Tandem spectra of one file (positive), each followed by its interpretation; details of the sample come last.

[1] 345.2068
strong (>30%): 313.180 [C20H25O3+ loss of CH4O] 295.170 [C20H23O2+ loss of CH6O2] 267.175 [C19H23O+ loss of C2H6O3] 285.186 [C19H25O2+ loss of C2H4O2] 173.096 [C12H13O+] 243.102 [C15H15O3+] 345.207 [C21H29O4+ precursor]
medium (5-30%): 253.159 [C18H21O+ loss of C3H8O3] 147.081 [C10H11O+] 225.164 [C17H21+] 107.086 [C8H11+] 153.091 [C9H13O2+] 121.102 [C9H13+] 239.180 [C18H23+] 179.107 [C11H15O2+] 165.091 [C10H13O2+] 133.101 [C10H13+] 211.112 [C15H15O+] 199.112 [C14H15O+] 133.065 [C9H9O+] 119.086 [C9H11+] 151.076 [C9H11O2+] 235.148 131.086 [C10H11+] 191.107 [C12H15O2+] 149.097 [C10H13O+] 159.081 [C11H11O+] 299.200
Annotation: Ion formula C21H29O4+; adduct and structure open. Estimated probability 1.00. Observed at 405 s.

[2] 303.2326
strong (>30%): 303.232 [C20H31O2+ precursor]
medium (5-30%): 273.222 [C19H29O+ loss of CH2O] 135.117 [C10H15+] 255.211 [C19H27+ loss of CH4O2] 137.096 [C9H13O+] 95.086 [C7H11+] 171.117 [C13H15+] 121.102 [C9H13+] 173.133 [C13H17+] 149.097 [C10H13O+] 185.134 [C14H17+]
weak (<5%): 109.102 [C8H13+] 93.071 [C7H9+] 163.112 [C11H15O+] 107.086 [C8H11+] 285.222 [C20H29O+ loss of H2O] 267.211 149.133 [C11H17+] 189.165 [C14H21+] 97.065 [C6H9O+] 163.148 [C12H19+] 81.071 [C6H9+] 145.102 [C11H13+] 159.117 [C12H15+] 133.102 [C10H13+] 151.112 [C10H15O+] 123.118 [C9H15+] 119.086 [C9H11+]
Annotation: Ion formula C20H31O2+; adduct and structure open. Estimated probability 1.00. Observed at 309 s.

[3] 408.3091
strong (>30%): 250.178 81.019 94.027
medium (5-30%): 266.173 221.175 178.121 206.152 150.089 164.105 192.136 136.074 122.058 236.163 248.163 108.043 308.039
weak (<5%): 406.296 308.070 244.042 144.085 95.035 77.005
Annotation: No annotation. Observed at 536 s.

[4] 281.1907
strong (>30%): 281.191 [C20H25O+ precursor] 237.164 [C18H21+ loss of C2H4O] 143.086 [C11H11+]
medium (5-30%): 253.196 [C19H25+ loss of CO] 145.101 [C11H13+] 195.118 [C15H15+ loss of C5H10O] 263.181 [C20H23+ loss of H2O] 121.102 [C9H13+] 235.150 197.134 [C15H17+ loss of C5H8O] 253.160 [C18H21O+ loss of C2H4] 221.134 [C17H17+ loss of C3H8O] 210.142 183.118 [C14H15+ loss of C6H10O] 157.102 [C12H13+] 181.102 [C14H13+] 239.181 [C18H23+ loss of C2H2O] 109.102 [C8H13+] 207.118 [C16H15+ loss of C4H10O] 82.946 211.149 [C16H19+ loss of C4H6O] 220.126 [C17H16+•] 119.086 [C9H11+] 93.071 [C7H9+] 147.118 [C11H15+] 131.086 [C10H11+] 91.055 [C7H7+]
weak (<5%): 211.113 [C15H15O+ loss of C5H10]
Annotation: Ion formula C20H25O+; adduct and structure open. Estimated probability 0.99. Observed at 406 s.

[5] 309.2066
strong (>30%): 245.191 [C17H25O+ loss of CH2O2 + H2O] 291.196 [C18H27O3+ loss of H2O]
medium (5-30%): 125.096 [C8H13O+] 133.102 [C10H13+] 263.201 [C17H27O2+ loss of CH2O2] 81.071 [C6H9+] 217.196 [C16H25+ loss of C2H4O4] 147.117 [C11H15+] 151.112 [C10H15O+] 273.185 [C18H25O2+ loss of 2 H2O] 95.050 [C6H7O+] 175.112 [C12H15O+] 95.086 [C7H11+] 165.092 [C10H13O2+] 79.055 [C6H7+] 91.055 [C7H7+] 161.133 [C12H17+] 119.086 [C9H11+] 105.070 [C8H9+] 179.107 [C11H15O2+] 93.071 [C7H9+] 107.086 [C8H11+] 90.977 161.097 [C11H13O+] 107.050 [C7H7O+] 109.029 [C6H5O2+] 193.122 [C12H17O2+] 227.181 [C17H23+ loss of CH6O4]
Annotation: Ion formula C18H29O4+; adduct and structure open. Estimated probability 1.00. Observed at 323 s.

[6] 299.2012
strong (>30%): 299.201 [C20H27O2+ precursor] 281.190 [C20H25O+ loss of H2O] 263.180 [C20H23+ loss of 2 H2O] 131.086 [C10H11+] 95.086 [C7H11+] 145.065 [C10H9O+] 184.889 253.196 [C19H25+ loss of CH2O2] 117.070 [C9H9+] 107.086 [C8H11+]
medium (5-30%): 121.102 [C9H13+] 109.102 [C8H13+] 119.086 [C9H11+] 183.117 [C14H15+] 135.081 [C9H11O+] 171.118 [C13H15+] 133.102 [C10H13+] 143.086 [C11H11+] 159.117 [C12H15+] 221.133 [C17H17+ loss of C3H10O2] 91.055 [C7H7+] 147.117 [C11H15+] 157.101 [C12H13+] 169.102 [C13H13+] 105.071 [C8H9+] 129.070 [C10H9+] 185.097 [C13H13O+] 81.071 [C6H9+]
Annotation: Ion formula C20H27O2+; adduct and structure open. Estimated probability 1.00. Observed at 404 s.

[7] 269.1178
strong (>30%): 269.118 [C17H17O3+ precursor] 115.055 [C9H7+]
medium (5-30%): 91.055 [C7H7+] 153.055 [C8H9O3+] 237.091 [C16H13O2+ loss of CH4O] 105.070 [C8H9+] 167.071 [C9H11O3+] 209.097 [C15H13O+ loss of C2H4O2] 254.095 [C16H14O3+•] 191.071 [C11H11O3+ loss of C6H6]
weak (<5%): 241.123 [C16H17O2+ loss of CO] 117.070 [C9H9+] 242.248 194.073 [C14H10O+•] 129.070 [C10H9+] 210.104 88.076 205.065 [C15H9O+ loss of C2H8O2] 178.062 178.078 226.099 195.081 [C14H11O+ loss of C3H6O2] 238.100 125.024 [C6H5O3+] 225.091 [C15H13O2+ loss of C2H4O] 208.087 166.078 229.777
Annotation: Ion formula C17H17O3+; adduct and structure open. Estimated probability 1.00. Observed at 544 s.

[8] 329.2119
strong (>30%): 311.201 [C21H27O2+ loss of H2O] 237.164 [C18H21+ loss of C3H8O3] 143.086 [C11H11+] 329.211 [C21H29O3+ precursor] 195.118 [C15H15+] 269.192 [C19H25O+ loss of C2H4O2] 121.102 [C9H13+] 297.185 133.102 [C10H13+]
medium (5-30%): 251.180 [C19H23+ loss of C2H6O3] 135.117 [C10H15+] 209.133 [C16H17+] 107.086 [C8H11+] 255.176 [C18H23O+ loss of C3H6O2] 181.102 [C14H13+] 223.150 [C17H19+] 197.134 [C15H17+] 135.081 [C9H11O+] 227.181 [C17H23+] 279.176 [C20H23O+ loss of CH6O2] 183.118 [C14H15+] 119.087 [C9H11+] 159.118 [C12H15+] 171.118 [C13H15+] 93.071 [C7H9+] 169.102 [C13H13+] 301.218 [C20H29O2+ loss of CO] 131.086 [C10H11+]
Annotation: Ion formula C21H29O3+; adduct and structure open. Estimated probability 1.00. Observed at 434 s.

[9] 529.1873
strong (>30%): 167.034 [C8H7O4+] 359.128 [C23H19O4+] 255.066 [C15H11O4+]
medium (5-30%): 227.071 [C14H11O3+] 425.123 153.055 [C8H9O3+] 171.065 [C8H11O4+] 131.050 [C9H7O+] 273.076 [C15H13O5+] 393.097 [C22H17O7+] 271.097 [C16H15O4+] 479.146 511.176 [C31H27O7+ loss of H2O] 139.039 [C7H7O3+] 357.075 375.087 [C22H15O6+] 199.076 [C13H11O2+] 309.076 [C18H13O5+]
weak (<5%): 213.091 433.130 [C25H21O7+ loss of C6H8O] 307.911 407.113 307.880 241.086 451.152 317.118 111.044 189.092
Annotation: C31H29O8+; most likely C31H28O8 as [M+H]+. No structure assigned. Estimated probability 0.96. Observed at 339 s.

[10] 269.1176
strong (>30%): 269.118 [C17H17O3+ precursor]
medium (5-30%): 115.055 [C9H7+] 91.055 [C7H7+] 237.091 [C16H13O2+ loss of CH4O] 153.055 [C8H9O3+] 105.070 [C8H9+] 167.071 [C9H11O3+] 209.097 [C15H13O+ loss of C2H4O2] 241.123 [C16H17O2+ loss of CO] 254.094 [C16H14O3+•] 117.070 [C9H9+] 111.081 [C7H11O+]
weak (<5%): 251.200 191.070 [C11H11O3+ loss of C6H6] 129.070 [C10H9+] 81.071 [C6H9+] 194.073 178.063 238.099 210.104 107.086 [C8H11+] 95.086 [C7H11+] 205.066 [C15H9O+ loss of C2H8O2] 226.100 109.102 178.078 179.086 [C14H11+ loss of C3H6O3] 253.086 [C16H13O3+ loss of CH4]
Annotation: Ion formula C17H17O3+; adduct and structure open. Estimated probability 1.00. Observed at 368 s.

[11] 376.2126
strong (>30%): 327.160 [C20H23O4+ loss of CH7NO] 309.149 [C20H21O3+ loss of CH9NO2] 149.096 [C10H13O+] 161.060 [C10H9O2+] 263.144 [C19H19O+] 281.154 [C19H21O2+ loss of C2H9NO3]
medium (5-30%): 133.065 [C9H9O+] 199.112 [C14H15O+] 249.128 [C18H17O+] 299.164 253.159 [C18H21O+] 291.138 [C20H19O2+ loss of CH11NO3] 239.143 121.102 [C9H13+] 166.099 [C10H14O2+•] 267.138 [C18H19O2+] 257.118 [C16H17O3+] 221.133 211.112 [C15H15O+] 195.102 [C11H15O3+] 105.070 [C8H9+] 161.096 [C11H13O+] 235.148 [C18H19+] 159.080 [C11H11O+] 359.187 [C21H27O5+ loss of NH3] 165.092 [C10H13O2+] 265.158 197.097 [C14H13O+]
Annotation: Ion formula C21H30NO5+; adduct and structure open. Estimated probability 0.99. Observed at 296 s.

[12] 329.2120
strong (>30%): 297.186 [C20H25O2+ loss of CH4O] 269.191 [C19H25O+ loss of C2H4O2] 173.097 [C12H13O+] 279.175 [C20H23O+ loss of CH6O2]
medium (5-30%): 329.212 [C21H29O3+ precursor] 253.159 [C18H21O+ loss of C3H8O2] 227.107 [C15H15O2+] 107.086 [C8H11+] 251.180 [C19H23+ loss of C2H6O3] 165.092 [C10H13O2+] 121.102 [C9H13+] 95.086 [C7H11+] 151.076 [C9H11O2+] 209.133 [C16H17+] 105.071 [C8H9+] 133.101 [C10H13+] 91.055 [C7H7+] 225.165 [C17H21+] 137.096 [C9H13O+] 311.201 [C21H27O2+ loss of H2O] 237.164 [C18H21+ loss of C3H8O3] 133.065 [C9H9O+] 181.102 [C14H13+] 119.087 [C9H11+] 183.117 [C14H15+] 307.907 199.113 [C14H15O+] 161.096 [C11H13O+]
Annotation: Ion formula C21H29O3+; adduct and structure open. Estimated probability 1.00. Observed at 396 s.

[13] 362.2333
strong (>30%): 295.170 [C20H23O2+ loss of CH9NO2] 313.180 [C20H25O3+ loss of CH7NO] 267.175 [C19H23O+ loss of C2H9NO3] 285.185 [C19H25O2+ loss of C2H7NO2] 173.096 [C12H13O+] 147.081 [C10H11O+]
medium (5-30%): 253.159 [C18H21O+] 121.102 [C9H13+] 153.091 [C9H13O2+] 243.102 107.086 [C8H11+] 225.164 [C17H21+] 133.102 [C10H13+] 119.086 [C9H11+] 239.180 [C18H23+] 179.107 [C11H15O2+] 149.096 [C10H13O+] 159.081 [C11H11O+] 133.065 [C9H9O+] 211.112 165.092 [C10H13O2+] 235.148 191.107 [C12H15O2+] 135.081 [C9H11O+] 199.112 [C14H15O+] 151.076 [C9H11O2+] 185.097 [C13H13O+] 173.061 [C11H9O2+]
Annotation: Ion formula C21H32NO4+; adduct and structure open. Estimated probability 0.99. Observed at 405 s.

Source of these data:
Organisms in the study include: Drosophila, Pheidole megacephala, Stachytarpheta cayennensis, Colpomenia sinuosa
Mass spectrometer: Q Exactive
Extract: methanol-water (7:3)
Latitude and longitude as deposited: 21.63 N, 158.04 W
Method: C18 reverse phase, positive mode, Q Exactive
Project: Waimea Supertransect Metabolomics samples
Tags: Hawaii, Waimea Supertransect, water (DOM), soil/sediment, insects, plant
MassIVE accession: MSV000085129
